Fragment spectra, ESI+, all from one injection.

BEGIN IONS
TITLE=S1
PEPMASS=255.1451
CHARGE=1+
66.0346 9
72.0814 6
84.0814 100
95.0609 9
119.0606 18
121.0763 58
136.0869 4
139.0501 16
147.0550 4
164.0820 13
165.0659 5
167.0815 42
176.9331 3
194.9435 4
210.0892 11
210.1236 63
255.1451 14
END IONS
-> The ion is C11H19N4O3+. Likely class: Carboxylic acids and derivatives. (p = 0.91). Retention 1.3 min. CE 60.
Peak formulas, by exact mass: 66.0346 C4H4N+; 72.0814 C4H10N+; 84.0814 C5H10N+; 95.0609 C5H7N2+; 119.0606 C7H7N2+; 121.0763 C7H9N2+; 139.0501 C6H7N2O2+; 164.0820 C8H10N3O+ (C3H9NO2 lost); 165.0659 C8H9N2O2+ (C3H10N2O lost); 167.0815 C8H11N2O2+ (C3H8N2O lost); 210.1236 C10H16N3O2+ (CH3NO lost); 255.1451 C11H19N4O3+ (precursor)

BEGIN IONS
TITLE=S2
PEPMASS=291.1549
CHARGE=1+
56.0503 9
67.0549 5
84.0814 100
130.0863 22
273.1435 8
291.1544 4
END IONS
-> The ion is C12H23N2O6+. Likely class: Carboxylic acids and derivatives. (p = 0.99). Retention 1.4 min. CE 60.
Peak formulas, by exact mass: 56.0503 C3H6N+; 67.0549 C5H7+; 84.0814 C5H10N+; 130.0863 C6H12NO2+; 291.1544 C12H23N2O6+ (precursor)

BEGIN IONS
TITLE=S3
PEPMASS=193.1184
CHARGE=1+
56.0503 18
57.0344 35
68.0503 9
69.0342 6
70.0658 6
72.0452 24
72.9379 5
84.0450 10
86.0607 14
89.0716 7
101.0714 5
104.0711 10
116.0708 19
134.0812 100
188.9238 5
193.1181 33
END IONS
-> C7H17N2O4+; most likely C7H16N2O4 as [M+H]+. No structure assigned. Likely class: Carboxylic acids and derivatives. (p = 0.97). Retention 1.5 min. CE 60.
Ranked candidates for C7H16N2O4 [M+H]+: 49% NC(=O)CCNC(CO)(CO)CO; 51% something else
Peak formulas, by exact mass: 56.0503 C3H6N+; 57.0344 C3H5O+; 68.0503 C4H6N+; 69.0342 C4H5O+; 70.0658 C4H8N+; 72.0452 C3H6NO+; 84.0450 C4H6NO+; 86.0607 C4H8NO+; 89.0716 C3H9N2O+; 101.0714 C4H9N2O+ (C3H8O3 lost); 104.0711 C4H10NO2+ (C3H7NO2 lost); 116.0708 C5H10NO2+ (C2H7NO2 lost); 134.0812 C5H12NO3+ (C2H5NO lost); 193.1181 C7H17N2O4+ (precursor)

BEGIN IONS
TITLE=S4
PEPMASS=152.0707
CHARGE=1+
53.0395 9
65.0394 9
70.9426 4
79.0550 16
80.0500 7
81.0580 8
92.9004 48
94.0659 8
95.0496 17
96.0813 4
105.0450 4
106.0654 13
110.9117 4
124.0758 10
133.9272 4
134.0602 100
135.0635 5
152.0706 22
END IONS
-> C8H10NO2+; most likely C8H9NO2 as [M+H]+. No structure assigned. (p = 0.95). Retention 1.5 min. CE 60.
Peak formulas, by exact mass: 53.0395 C4H5+ (C4H5NO2 lost); 65.0394 C5H5+ (C3H5NO2 lost); 79.0550 C6H7+ (C2H3NO2 lost); 80.0500 C5H6N+ (C3H4O2 lost); 94.0659 C6H8N+ (C2H2O2 lost); 95.0496 C6H7O+ (C2H3NO lost); 106.0654 C7H8N+ (CH2O2 lost); 124.0758 C7H10NO+ (CO lost); 134.0602 C8H8NO+ (H2O lost); 152.0706 C8H10NO2+ (precursor)

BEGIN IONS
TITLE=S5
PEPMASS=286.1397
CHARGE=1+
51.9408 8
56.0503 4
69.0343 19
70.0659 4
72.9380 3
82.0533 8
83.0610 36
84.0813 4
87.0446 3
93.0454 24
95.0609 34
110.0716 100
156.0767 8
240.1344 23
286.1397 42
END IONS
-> C12H20N3O5+; most likely C12H19N3O5 as [M+H]+. No structure assigned. Likely class: Carboxylic acids and derivatives. (p = 0.95). Retention 1.6 min. CE 60.
Peak formulas, by exact mass: 56.0503 C3H6N+; 69.0343 C4H5O+; 83.0610 C4H7N2+; 84.0813 C5H10N+; 93.0454 C5H5N2+; 95.0609 C5H7N2+; 110.0716 C5H8N3+; 156.0767 C6H10N3O2+; 240.1344 C11H18N3O3+ (CH2O2 lost); 286.1397 C12H20N3O5+ (precursor)

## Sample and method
Source: Rattus norvegicus
Instrument: Thermo Q Exactive Orbitrap
Preparation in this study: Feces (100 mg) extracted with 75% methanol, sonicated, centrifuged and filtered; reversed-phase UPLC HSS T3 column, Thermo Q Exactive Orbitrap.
Material: feces
Dose: 0.315 g/kg body weight
Time: 2 weeks
Health: CCl4-induced liver fibrosis
Treatment: Rhododendron molle extract
Dataset: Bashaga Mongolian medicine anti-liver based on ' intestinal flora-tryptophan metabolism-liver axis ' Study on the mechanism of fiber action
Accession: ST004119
